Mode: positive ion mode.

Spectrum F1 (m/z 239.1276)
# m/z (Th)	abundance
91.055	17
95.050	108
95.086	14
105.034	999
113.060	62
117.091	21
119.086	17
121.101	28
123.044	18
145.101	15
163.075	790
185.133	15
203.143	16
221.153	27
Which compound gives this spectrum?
Ion C13H19O4+, likely [M+H]+ of C13H18O4; structure open. Class: Benzene and substituted derivatives. (p = 0.99). Retention 7.5 min.
Peak formulas, by exact mass: 163.075 C10H11O2+ (C3H8O2 lost); 113.060 C6H9O2+; 105.034 C7H5O+; 95.050 C6H7O+

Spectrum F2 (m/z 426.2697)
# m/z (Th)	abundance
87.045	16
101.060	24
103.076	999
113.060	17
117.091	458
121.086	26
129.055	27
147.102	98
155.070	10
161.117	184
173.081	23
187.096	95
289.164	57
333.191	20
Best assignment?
Ion C19H40NO9+, likely [M+NH4]+ of C19H36O9; structure open. (p = 0.99). Retention 7.5 min.
Peak formulas, by exact mass: 187.096 C9H15O4+; 161.117 C8H17O3+; 147.102 C7H15O3+; 117.091 C6H13O2+; 103.076 C5H11O2+

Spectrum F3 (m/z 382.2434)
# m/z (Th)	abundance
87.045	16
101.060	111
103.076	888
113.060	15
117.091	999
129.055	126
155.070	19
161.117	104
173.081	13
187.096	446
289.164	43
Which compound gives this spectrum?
Ion C17H36NO8+, likely [M+NH4]+ of C17H32O8; structure open. (p = 0.95). Retention 7.5 min.
Peak formulas, by exact mass: 187.096 C9H15O4+; 161.117 C8H17O3+; 129.055 C6H9O3+; 117.091 C6H13O2+; 103.076 C5H11O2+; 101.060 C5H9O2+

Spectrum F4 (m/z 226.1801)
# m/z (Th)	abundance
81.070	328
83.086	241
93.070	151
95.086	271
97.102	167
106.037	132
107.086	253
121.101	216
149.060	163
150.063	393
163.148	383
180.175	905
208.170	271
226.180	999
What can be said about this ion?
Ion formula C13H24NO2+; adduct and structure open. (p = 1.00). Retention 7.5 min.
Peak formulas, by exact mass: 226.180 C13H24NO2+ precursor; 208.170 C13H22NO+ (H2O lost); 180.175 C12H22N+ (CH2O2 lost); 163.148 C12H19+ (CH5NO2 lost); 121.101 C9H13+; 107.086 C8H11+; 97.102 C7H13+; 95.086 C7H11+; 93.070 C7H9+; 83.086 C6H11+; 81.070 C6H9+

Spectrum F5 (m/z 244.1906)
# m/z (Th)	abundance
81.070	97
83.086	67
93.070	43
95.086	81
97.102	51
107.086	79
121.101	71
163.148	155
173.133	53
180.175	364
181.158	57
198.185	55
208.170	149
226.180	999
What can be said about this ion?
Ion C13H26NO3+, likely [M+H]+ of C13H25NO3; structure open. Class: Fatty Acyls. (p = 0.99). Retention 7.5 min.
Candidates for C13H25NO3 [M+H]+, with the chance of each: 0.21 13-amino-13-oxotridecanoic acid, NC(=O)CCCCCCCCCCCC(=O)O (in silico); 0.79 something else
Peak formulas, by exact mass: 226.180 C13H24NO2+ (H2O lost); 208.170 C13H22NO+ (2 H2O lost); 198.185 C12H24NO+ (CH2O2 lost); 181.158 C12H21O+ (CH5NO2 lost); 180.175 C12H22N+ (CH2O2 + H2O lost); 173.133 C13H17+ (H9NO3 lost); 163.148 C12H19+ (CH7NO3 lost); 121.101 C9H13+; 107.086 C8H11+; 97.102 C7H13+; 95.086 C7H11+; 93.070 C7H9+; 83.086 C6H11+; 81.070 C6H9+

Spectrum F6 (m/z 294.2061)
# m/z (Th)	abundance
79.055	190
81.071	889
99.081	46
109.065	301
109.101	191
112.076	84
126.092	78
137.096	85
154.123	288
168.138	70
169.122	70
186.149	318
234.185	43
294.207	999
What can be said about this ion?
Ion formula C17H28NO3+; adduct and structure open. (p = 0.99). Retention 7.5 min.
Peak formulas, by exact mass: 294.207 C17H28NO3+ precursor; 186.149 C10H20NO2+; 169.122 C10H17O2+; 168.138 C10H18NO+; 154.123 C9H16NO+; 137.096 C9H13O+; 126.092 C7H12NO+; 112.076 C6H10NO+; 109.101 C8H13+; 109.065 C7H9O+; 99.081 C6H11O+; 81.071 C6H9+; 79.055 C6H7+

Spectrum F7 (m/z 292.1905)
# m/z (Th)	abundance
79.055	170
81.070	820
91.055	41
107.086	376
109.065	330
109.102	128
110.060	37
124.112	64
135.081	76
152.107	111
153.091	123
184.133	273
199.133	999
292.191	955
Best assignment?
Ion formula C17H26NO3+; adduct and structure open. (p = 0.97). Retention 7.5 min.
Peak formulas, by exact mass: 292.191 C17H26NO3+ precursor; 199.133 C11H19O3+ (C6H7N lost); 184.133 C10H18NO2+; 153.091 C9H13O2+; 152.107 C9H14NO+; 135.081 C9H11O+; 124.112 C8H14N+; 109.102 C8H13+; 109.065 C7H9O+; 107.086 C8H11+; 91.055 C7H7+; 81.070 C6H9+; 79.055 C6H7+

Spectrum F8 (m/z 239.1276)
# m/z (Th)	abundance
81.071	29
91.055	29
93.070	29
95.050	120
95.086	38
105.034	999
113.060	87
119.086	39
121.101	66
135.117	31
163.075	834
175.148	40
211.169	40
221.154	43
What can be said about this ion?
Ion C13H19O4+, likely [M+H]+ of C13H18O4; structure open. Class: Benzene and substituted derivatives. (p = 0.98). Retention 7.6 min.
Peak formulas, by exact mass: 163.075 C10H11O2+ (C3H8O2 lost); 121.101 C9H13+; 113.060 C6H9O2+; 105.034 C7H5O+; 95.050 C6H7O+

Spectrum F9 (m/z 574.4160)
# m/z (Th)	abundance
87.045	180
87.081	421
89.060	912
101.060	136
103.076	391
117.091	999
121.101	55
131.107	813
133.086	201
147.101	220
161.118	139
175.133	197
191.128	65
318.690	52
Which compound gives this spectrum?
Ion C27H60NO11+, likely [M+NH4]+ of C27H56O11; structure open. (p = 0.96). Retention 7.6 min.
Candidates for C27H56O11 [M+NH4]+, with the chance of each: 0.16 CCCCOCCOCCOCCOCCOCCOCCOCCOCCOCCOCCOCCC; 0.07 CCCCOCCOCCOCCOCCOCCOCCOCCOCCOCCOCCOC(C)C; 0.77 something else
Peak formulas, by exact mass: 191.128 C9H19O4+; 175.133 C9H19O3+; 161.118 C8H17O3+; 147.101 C7H15O3+; 133.086 C6H13O3+; 131.107 C7H15O2+; 121.101 C9H13+; 117.091 C6H13O2+; 103.076 C5H11O2+; 101.060 C5H9O2+; 89.060 C4H9O2+; 87.081 C5H11O+; 87.045 C4H7O2+

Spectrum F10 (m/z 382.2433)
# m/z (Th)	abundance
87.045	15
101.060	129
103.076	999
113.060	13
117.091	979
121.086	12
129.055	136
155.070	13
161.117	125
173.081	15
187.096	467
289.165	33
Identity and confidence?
Ion C17H36NO8+, likely [M+NH4]+ of C17H32O8; structure open. (p = 0.95). Retention 7.6 min.
Peak formulas, by exact mass: 187.096 C9H15O4+; 161.117 C8H17O3+; 129.055 C6H9O3+; 117.091 C6H13O2+; 103.076 C5H11O2+; 101.060 C5H9O2+

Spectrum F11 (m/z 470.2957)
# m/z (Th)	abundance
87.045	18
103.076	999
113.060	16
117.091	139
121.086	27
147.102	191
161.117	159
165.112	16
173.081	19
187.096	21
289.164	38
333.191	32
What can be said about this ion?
Ion C21H44NO10+, likely [M+NH4]+ of C21H40O10; structure open. (p = 0.99). Retention 7.6 min.
Peak formulas, by exact mass: 161.117 C8H17O3+; 147.102 C7H15O3+; 117.091 C6H13O2+; 103.076 C5H11O2+

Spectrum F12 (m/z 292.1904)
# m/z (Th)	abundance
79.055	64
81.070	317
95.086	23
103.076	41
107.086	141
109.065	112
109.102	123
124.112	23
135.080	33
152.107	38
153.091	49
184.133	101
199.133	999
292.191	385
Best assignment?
Ion formula C17H26NO3+; adduct and structure open. (p = 0.97). Retention 7.7 min.
Peak formulas, by exact mass: 292.191 C17H26NO3+ precursor; 199.133 C11H19O3+ (C6H7N lost); 184.133 C10H18NO2+; 153.091 C9H13O2+; 109.102 C8H13+; 109.065 C7H9O+; 107.086 C8H11+; 103.076 C5H11O2+; 81.070 C6H9+; 79.055 C6H7+

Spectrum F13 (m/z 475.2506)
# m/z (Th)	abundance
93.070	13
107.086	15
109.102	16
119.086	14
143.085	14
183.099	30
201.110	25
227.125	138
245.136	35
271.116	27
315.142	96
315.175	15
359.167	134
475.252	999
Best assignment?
Ion C21H40NaO10+, likely [M+Na]+ of C21H40O10; structure open. Another ion of the same compound would help confirm this. (p = 0.91). Retention 7.7 min.
Peak formulas, by exact mass: 475.252 C21H40NaO10+ precursor; 315.142 C13H24NaO7+; 271.116 C11H20NaO6+; 227.125 C10H20NaO4+; 201.110 C8H18NaO4+; 183.099 C8H16NaO3+; 143.085 C11H11+; 119.086 C9H11+; 109.102 C8H13+; 107.086 C8H11+; 93.070 C7H9+

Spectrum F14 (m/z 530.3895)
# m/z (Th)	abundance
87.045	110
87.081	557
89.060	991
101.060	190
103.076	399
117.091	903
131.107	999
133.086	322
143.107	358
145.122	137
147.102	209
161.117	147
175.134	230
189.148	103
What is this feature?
Ion C25H56NO10+, likely [M+NH4]+ of C25H52O10; structure open. (p = 0.95). Retention 7.7 min.
Candidates for C25H52O10 [M+NH4]+, with the chance of each: 0.16 CCCCOCCOCCOCCOCCOCCOCCOCCOCCOCCOC(C)C; 0.05 CCCCOCCOCCOCCOCCOCCOCCOCCOCCOCCOCCC (in silico); 0.79 something else
Peak formulas, by exact mass: 175.134 C9H19O3+; 161.117 C8H17O3+; 147.102 C7H15O3+; 145.122 C8H17O2+; 143.107 C8H15O2+; 133.086 C6H13O3+; 131.107 C7H15O2+; 117.091 C6H13O2+; 103.076 C5H11O2+; 101.060 C5H9O2+; 89.060 C4H9O2+; 87.081 C5H11O+; 87.045 C4H7O2+

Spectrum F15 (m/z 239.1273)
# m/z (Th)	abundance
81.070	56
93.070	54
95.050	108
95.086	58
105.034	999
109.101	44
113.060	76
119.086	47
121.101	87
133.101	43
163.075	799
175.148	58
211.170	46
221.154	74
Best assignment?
Ion C13H19O4+, likely [M+H]+ of C13H18O4; structure open. Class: Benzene and substituted derivatives. (p = 0.96). Retention 7.7 min.
Peak formulas, by exact mass: 163.075 C10H11O2+ (C3H8O2 lost); 133.101 C10H13+; 121.101 C9H13+; 119.086 C9H11+; 113.060 C6H9O2+; 109.101 C8H13+; 105.034 C7H5O+; 95.086 C7H11+; 95.050 C6H7O+; 93.070 C7H9+; 81.070 C6H9+

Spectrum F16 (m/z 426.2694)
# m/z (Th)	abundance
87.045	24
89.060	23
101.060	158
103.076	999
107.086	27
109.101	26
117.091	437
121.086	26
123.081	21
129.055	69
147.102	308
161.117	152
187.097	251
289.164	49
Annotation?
Ion C19H40NO9+, likely [M+NH4]+ of C19H36O9; structure open. (p = 0.97). Retention 7.7 min.
Peak formulas, by exact mass: 187.097 C9H15O4+; 161.117 C8H17O3+; 147.102 C7H15O3+; 129.055 C6H9O3+; 117.091 C6H13O2+; 103.076 C5H11O2+; 101.060 C5H9O2+

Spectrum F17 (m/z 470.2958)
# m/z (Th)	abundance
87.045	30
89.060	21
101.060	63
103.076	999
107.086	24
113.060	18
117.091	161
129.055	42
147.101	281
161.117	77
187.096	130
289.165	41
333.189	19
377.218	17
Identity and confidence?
Ion C21H44NO10+, likely [M+NH4]+ of C21H40O10; structure open. (p = 0.98). Retention 7.7 min.
Peak formulas, by exact mass: 187.096 C9H15O4+; 161.117 C8H17O3+; 147.101 C7H15O3+; 129.055 C6H9O3+; 117.091 C6H13O2+; 103.076 C5H11O2+; 101.060 C5H9O2+

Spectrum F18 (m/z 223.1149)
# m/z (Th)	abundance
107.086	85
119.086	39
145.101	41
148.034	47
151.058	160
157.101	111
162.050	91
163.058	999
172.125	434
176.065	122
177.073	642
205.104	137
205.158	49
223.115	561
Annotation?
Ion C13H19OS+, likely [M+H]+ of C13H18OS; structure open. Class: Thiophenols. (p = 0.90). Retention 7.8 min.
Peak formulas, by exact mass: 223.115 C13H19OS+ precursor; 205.104 C13H17S+ (H2O lost); 177.073 C11H13S+ (C2H6O lost); 176.065 C11H12S+•; 172.125 C13H16+•; 163.058 C10H11S+ (C3H8O lost); 157.101 C12H13+ (CH6OS lost); 151.058 C9H11S+ (C4H8O lost); 145.101 C11H13+ (C2H6OS lost); 107.086 C8H11+

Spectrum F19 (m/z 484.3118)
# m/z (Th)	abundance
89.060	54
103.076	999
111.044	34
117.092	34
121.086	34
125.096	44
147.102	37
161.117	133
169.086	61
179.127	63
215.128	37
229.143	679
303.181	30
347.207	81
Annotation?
Ion C22H46NO10+, likely [M+NH4]+ of C22H42O10; structure open. (p = 0.93). Retention 7.8 min.
Peak formulas, by exact mass: 229.143 C12H21O4+; 179.127 C8H19O4+; 169.086 C9H13O3+; 161.117 C8H17O3+; 125.096 C8H13O+; 103.076 C5H11O2+; 89.060 C4H9O2+

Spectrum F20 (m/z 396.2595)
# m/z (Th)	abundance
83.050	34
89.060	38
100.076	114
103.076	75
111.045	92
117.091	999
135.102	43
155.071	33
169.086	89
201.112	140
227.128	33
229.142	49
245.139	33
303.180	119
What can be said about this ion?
Ion C18H38NO8+, likely [M+NH4]+ of C18H34O8; structure open. (p = 0.95). Retention 7.8 min.
Candidates for C18H34O8 [M+NH4]+, with the chance of each: 0.15 COCCOCCCOC(=O)CCCCC(=O)OCCCOCCOC (in silico); 0.85 something else
Peak formulas, by exact mass: 303.180 C15H27O6+ (C3H11NO2 lost); 201.112 C10H17O4+; 169.086 C9H13O3+; 135.102 C6H15O3+; 117.091 C6H13O2+; 111.045 C6H7O2+; 103.076 C5H11O2+

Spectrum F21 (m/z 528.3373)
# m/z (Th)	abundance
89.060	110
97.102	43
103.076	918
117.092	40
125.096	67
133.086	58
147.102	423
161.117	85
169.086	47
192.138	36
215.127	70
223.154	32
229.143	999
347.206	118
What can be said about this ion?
Ion C24H50NO11+, likely [M+NH4]+ of C24H46O11; structure open. (p = 0.95). Retention 7.9 min.
Peak formulas, by exact mass: 229.143 C12H21O4+; 169.086 C9H13O3+; 161.117 C8H17O3+; 147.102 C7H15O3+; 133.086 C6H13O3+; 125.096 C8H13O+; 103.076 C5H11O2+; 97.102 C7H13+; 89.060 C4H9O2+

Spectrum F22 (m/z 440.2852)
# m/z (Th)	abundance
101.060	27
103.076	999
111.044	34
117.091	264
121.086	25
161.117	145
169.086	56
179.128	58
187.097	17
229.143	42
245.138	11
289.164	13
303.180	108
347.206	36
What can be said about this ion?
Ion C20H42NO9+, likely [M+NH4]+ of C20H38O9; structure open. (p = 0.98). Retention 7.9 min.
Peak formulas, by exact mass: 229.143 C12H21O4+; 179.128 C8H19O4+; 169.086 C9H13O3+; 161.117 C8H17O3+; 117.091 C6H13O2+; 103.076 C5H11O2+

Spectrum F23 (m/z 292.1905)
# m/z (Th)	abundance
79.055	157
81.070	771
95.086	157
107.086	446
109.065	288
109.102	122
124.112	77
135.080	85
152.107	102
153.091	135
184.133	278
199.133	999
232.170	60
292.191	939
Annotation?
Ion formula C17H26NO3+; adduct and structure open. (p = 0.97). Retention 7.9 min.
Peak formulas, by exact mass: 292.191 C17H26NO3+ precursor; 232.170 C15H22NO+ (C2H4O2 lost); 199.133 C11H19O3+ (C6H7N lost); 184.133 C10H18NO2+; 153.091 C9H13O2+; 152.107 C9H14NO+; 135.080 C9H11O+; 124.112 C8H14N+; 109.102 C8H13+; 109.065 C7H9O+; 107.086 C8H11+; 95.086 C7H11+; 81.070 C6H9+; 79.055 C6H7+

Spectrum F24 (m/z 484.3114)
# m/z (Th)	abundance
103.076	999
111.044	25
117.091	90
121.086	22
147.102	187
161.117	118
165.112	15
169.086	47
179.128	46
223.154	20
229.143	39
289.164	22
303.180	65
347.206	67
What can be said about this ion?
Ion C22H46NO10+, likely [M+NH4]+ of C22H42O10; structure open. (p = 0.98). Retention 7.9 min.
Peak formulas, by exact mass: 179.128 C8H19O4+; 169.086 C9H13O3+; 161.117 C8H17O3+; 147.102 C7H15O3+; 117.091 C6H13O2+; 103.076 C5H11O2+

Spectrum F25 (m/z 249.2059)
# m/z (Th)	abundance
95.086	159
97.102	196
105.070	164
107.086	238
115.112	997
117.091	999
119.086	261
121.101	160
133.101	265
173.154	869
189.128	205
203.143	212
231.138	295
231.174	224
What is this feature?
Ion C13H29O4+, likely [M+H]+ of C13H28O4; structure open. Class: Organooxygen compounds. (p = 0.96). Retention 7.9 min.
Peak formulas, by exact mass: 173.154 C10H21O2+ (C3H8O2 lost); 133.101 C10H13+; 121.101 C9H13+; 119.086 C9H11+; 117.091 C6H13O2+; 115.112 C7H15O+; 107.086 C8H11+; 105.070 C8H9+; 97.102 C7H13+; 95.086 C7H11+

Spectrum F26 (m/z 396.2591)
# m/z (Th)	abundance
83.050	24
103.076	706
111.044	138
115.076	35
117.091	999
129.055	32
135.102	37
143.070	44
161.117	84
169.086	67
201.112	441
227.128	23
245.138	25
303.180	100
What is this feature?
Ion C18H38NO8+, likely [M+NH4]+ of C18H34O8; structure open. (p = 0.99). Retention 7.9 min.
Candidates for C18H34O8 [M+NH4]+, with the chance of each: 0.15 COCCOCCCOC(=O)CCCCC(=O)OCCCOCCOC (in silico); 0.85 something else
Peak formulas, by exact mass: 201.112 C10H17O4+; 169.086 C9H13O3+; 161.117 C8H17O3+; 143.070 C7H11O3+; 117.091 C6H13O2+; 111.044 C6H7O2+; 103.076 C5H11O2+

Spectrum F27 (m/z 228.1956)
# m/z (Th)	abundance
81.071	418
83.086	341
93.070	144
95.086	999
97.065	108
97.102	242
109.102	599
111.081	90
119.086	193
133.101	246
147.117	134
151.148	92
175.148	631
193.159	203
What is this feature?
Ion formula C13H26NO2+; adduct and structure open. Class: Fatty Acyls. (p = 1.00). Retention 7.9 min.
Peak formulas, by exact mass: 193.159 C13H21O+ (H2O + NH3 lost); 175.148 C13H19+ (2 H2O + NH3 lost); 151.148 C11H19+ (C2H7NO2 lost); 147.117 C11H15+ (C2H11NO2 lost); 133.101 C10H13+ (C3H13NO2 lost); 119.086 C9H11+; 111.081 C7H11O+; 109.102 C8H13+; 97.102 C7H13+; 97.065 C6H9O+; 95.086 C7H11+; 93.070 C7H9+; 83.086 C6H11+; 81.071 C6H9+

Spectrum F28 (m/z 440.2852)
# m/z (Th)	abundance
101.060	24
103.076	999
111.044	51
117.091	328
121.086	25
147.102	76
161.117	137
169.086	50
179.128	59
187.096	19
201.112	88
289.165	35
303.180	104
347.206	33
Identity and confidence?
Ion C20H42NO9+, likely [M+NH4]+ of C20H38O9; structure open. (p = 0.98). Retention 8.0 min.
Peak formulas, by exact mass: 201.112 C10H17O4+; 179.128 C8H19O4+; 169.086 C9H13O3+; 161.117 C8H17O3+; 147.102 C7H15O3+; 117.091 C6H13O2+; 111.044 C6H7O2+; 103.076 C5H11O2+

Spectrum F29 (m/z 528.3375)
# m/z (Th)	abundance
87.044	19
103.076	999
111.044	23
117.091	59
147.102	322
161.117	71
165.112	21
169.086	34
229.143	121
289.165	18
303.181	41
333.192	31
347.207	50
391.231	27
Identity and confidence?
Ion C24H50NO11+, likely [M+NH4]+ of C24H46O11; structure open. (p = 0.97). Retention 8.0 min.
Peak formulas, by exact mass: 229.143 C12H21O4+; 161.117 C8H17O3+; 147.102 C7H15O3+; 117.091 C6H13O2+; 103.076 C5H11O2+

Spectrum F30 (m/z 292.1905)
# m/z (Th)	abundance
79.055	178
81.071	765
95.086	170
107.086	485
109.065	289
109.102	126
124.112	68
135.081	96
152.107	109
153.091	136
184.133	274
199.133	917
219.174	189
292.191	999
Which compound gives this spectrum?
Ion formula C17H26NO3+; adduct and structure open. (p = 0.97). Retention 8.0 min.
Peak formulas, by exact mass: 292.191 C17H26NO3+ precursor; 219.174 C15H23O+ (C2H3NO2 lost); 199.133 C11H19O3+ (C6H7N lost); 184.133 C10H18NO2+; 153.091 C9H13O2+; 152.107 C9H14NO+; 135.081 C9H11O+; 124.112 C8H14N+; 109.102 C8H13+; 109.065 C7H9O+; 107.086 C8H11+; 95.086 C7H11+; 81.071 C6H9+; 79.055 C6H7+

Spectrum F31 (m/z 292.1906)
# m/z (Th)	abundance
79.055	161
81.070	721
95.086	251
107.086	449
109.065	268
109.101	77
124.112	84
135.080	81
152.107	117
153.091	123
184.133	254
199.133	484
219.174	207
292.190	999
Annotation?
Ion formula C17H26NO3+; adduct and structure open. (p = 0.97). Retention 8.1 min.
Peak formulas, by exact mass: 292.190 C17H26NO3+ precursor; 219.174 C15H23O+ (C2H3NO2 lost); 199.133 C11H19O3+ (C6H7N lost); 184.133 C10H18NO2+; 153.091 C9H13O2+; 152.107 C9H14NO+; 135.080 C9H11O+; 124.112 C8H14N+; 109.101 C8H13+; 109.065 C7H9O+; 107.086 C8H11+; 95.086 C7H11+; 81.070 C6H9+; 79.055 C6H7+

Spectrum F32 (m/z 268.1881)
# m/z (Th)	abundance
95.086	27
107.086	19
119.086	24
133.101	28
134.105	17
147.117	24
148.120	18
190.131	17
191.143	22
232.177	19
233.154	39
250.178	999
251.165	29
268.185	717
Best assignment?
No confident match or formula. Retention 8.1 min.

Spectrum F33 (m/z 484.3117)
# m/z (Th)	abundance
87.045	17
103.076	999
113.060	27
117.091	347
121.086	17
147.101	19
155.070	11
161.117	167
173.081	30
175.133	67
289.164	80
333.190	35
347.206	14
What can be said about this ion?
Ion C22H46NO10+, likely [M+NH4]+ of C22H42O10; structure open. (p = 0.96). Retention 8.1 min.
Peak formulas, by exact mass: 175.133 C9H19O3+; 161.117 C8H17O3+; 117.091 C6H13O2+; 103.076 C5H11O2+

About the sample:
Source given for the study: environmental samples
MS platform: Q Exactive
Preparation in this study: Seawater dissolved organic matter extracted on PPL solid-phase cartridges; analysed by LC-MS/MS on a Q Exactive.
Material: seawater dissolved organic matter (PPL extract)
Extract: PPL solid phase extraction
Setting: coastal survey (MBHUI)
Title: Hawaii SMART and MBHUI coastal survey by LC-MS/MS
Tags: DOM, Hawaii, Non-targeted LC-MS/MS
Repository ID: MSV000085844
